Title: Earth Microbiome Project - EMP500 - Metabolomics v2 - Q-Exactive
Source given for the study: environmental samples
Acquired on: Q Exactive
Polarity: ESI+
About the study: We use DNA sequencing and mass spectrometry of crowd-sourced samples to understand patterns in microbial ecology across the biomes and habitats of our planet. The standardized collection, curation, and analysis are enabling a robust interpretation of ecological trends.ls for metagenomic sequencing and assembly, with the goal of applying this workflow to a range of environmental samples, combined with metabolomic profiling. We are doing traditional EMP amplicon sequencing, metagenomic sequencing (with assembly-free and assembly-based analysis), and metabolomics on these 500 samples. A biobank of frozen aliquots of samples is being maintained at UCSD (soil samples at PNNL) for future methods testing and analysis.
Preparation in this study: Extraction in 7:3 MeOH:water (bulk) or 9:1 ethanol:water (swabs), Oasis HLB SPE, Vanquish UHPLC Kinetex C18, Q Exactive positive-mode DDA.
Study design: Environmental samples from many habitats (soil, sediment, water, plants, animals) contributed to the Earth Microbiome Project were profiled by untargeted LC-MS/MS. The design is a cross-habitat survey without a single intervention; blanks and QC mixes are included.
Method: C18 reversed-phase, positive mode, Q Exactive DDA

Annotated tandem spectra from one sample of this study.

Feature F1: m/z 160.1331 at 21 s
55.0547=10 <C4H7+>
59.0495=2
60.0812=31 <C3H10N+>
83.0492=8 <C5H7O+ (C3H11NO lost)>
101.0596=55 <C5H9O2+ (C3H9N lost)>
102.0912=2
160.1331=100 <C8H18NO2+ (precursor)>
Annotation: Ion formula C8H18NO2+; adduct and structure open. Confidence 1.00.

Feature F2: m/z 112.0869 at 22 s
70.0291=2
70.0654=100 <C4H8N+ (CH2N2 lost)>
70.9421=3
88.9903=3
95.0240=3
95.0603=12 <C5H7N2+ (NH3 lost)>
96.0443=3
102.0219=6
107.0008=11
112.0868=13 <C5H10N3+ (precursor)>
Annotation: Ion formula C5H10N3+; adduct and structure open. Confidence 1.00.
Structure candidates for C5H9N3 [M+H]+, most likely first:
- 2,5-dihydropyrrole-1-carboximidamide, N=C(N)N1CC=CC1, p=0.47
- pyrrolidin-2-ylcyanamide, N#CNC1CCCN1, p=0.17
- other, p=0.36

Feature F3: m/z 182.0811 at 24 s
82.0652=4
91.0542=7 <C7H7+ (C2H5NO3 lost)>
95.0492=5 <C6H7O+ (C3H5NO2 lost)>
95.0602=3
119.0491=25 <C8H7O+ (CH5NO2 lost)>
123.0440=38 <C7H7O2+ (C2H5NO lost)>
124.0754=4
136.0756=100 <C8H10NO+ (CH2O2 lost)>
147.0439=17 <C9H7O2+ (H2O + NH3 lost)>
159.0132=8
164.0708=2
164.1069=2
165.0546=39 <C9H9O3+ (NH3 lost)>
182.0804=10 <C9H12NO3+ (precursor)>
Annotation: Level 2: Tyrosine | C9H11NO3 | [M+H]+ | NC(Cc1ccc(O)cc1)C(=O)O. Belongs to Carboxylic acids and derivatives.

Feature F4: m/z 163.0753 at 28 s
105.0334=100 <C7H5O+ (C3H6O lost)>
106.0651=2
130.0650=3
132.0807=6
163.0752=23 <C10H11O2+ (precursor)>
Annotation: Ion formula C10H11O2+; adduct and structure open. Confidence 0.98.

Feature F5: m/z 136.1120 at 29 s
56.9651=2
67.0544=1
81.0701=1 <C6H9+ (C3H5N lost)>
91.0542=23 <C7H7+ (C2H7N lost)>
94.0404=1
107.0492=1
108.0809=1
110.0347=1
118.0649=2
119.0352=1
119.0490=11
121.0884=1
122.0361=5
136.1119=100 <C9H14N+ (precursor)>
Annotation: Ion formula C9H14N+; adduct and structure open. Confidence 0.99.

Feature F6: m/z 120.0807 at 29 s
91.0541=4 <C7H7+ (CH3N lost)>
93.0698=10 <C7H9+ (HCN lost)>
95.0491=2
103.0541=32 <C8H7+ (NH3 lost)>
118.0650=1
120.0806=100 <C8H10N+ (precursor)>
Annotation: Ion formula C8H10N+; adduct and structure open. Confidence 1.00.

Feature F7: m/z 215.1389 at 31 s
55.0547=3 <C4H7+>
70.0619=2
70.0654=17 <C4H8N+ pyrrolinium (proline/pyrrolidine immonium)>
72.0810=60 <C4H10N+ valine immonium>
84.9597=6
86.0966=4 <C5H12N+>
102.9699=2
116.0706=100 <C5H10NO2+ from *N1CCCC1C(=O)O>
127.0861=2 <C6H11N2O+ (C4H8O2 lost)>
158.9277=4
176.9387=6
215.1415=9 <C10H19N2O3+ (precursor)>
Annotation: Level 2: Valylproline | C10H18N2O3 | [M+H]+ | CC(C)C(N)C(=O)N1CCCC1C(=O)O

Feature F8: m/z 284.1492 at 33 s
70.0654=5 <C4H8N+>
71.0688=2
105.0700=3
112.0866=5
121.0646=64 <C8H9O+>
146.0809=16 <C6H12NO3+>
150.0916=4 <C9H12NO+>
152.0562=3
169.2131=3
211.8539=3
225.0683=3
266.1383=100 <C14H20NO4+ (H2O lost)>
284.1486=8 <C14H22NO5+ (precursor)>
Annotation: Ion C14H22NO5+, likely [M+H]+ of C14H21NO5; structure open. Confidence 0.89.
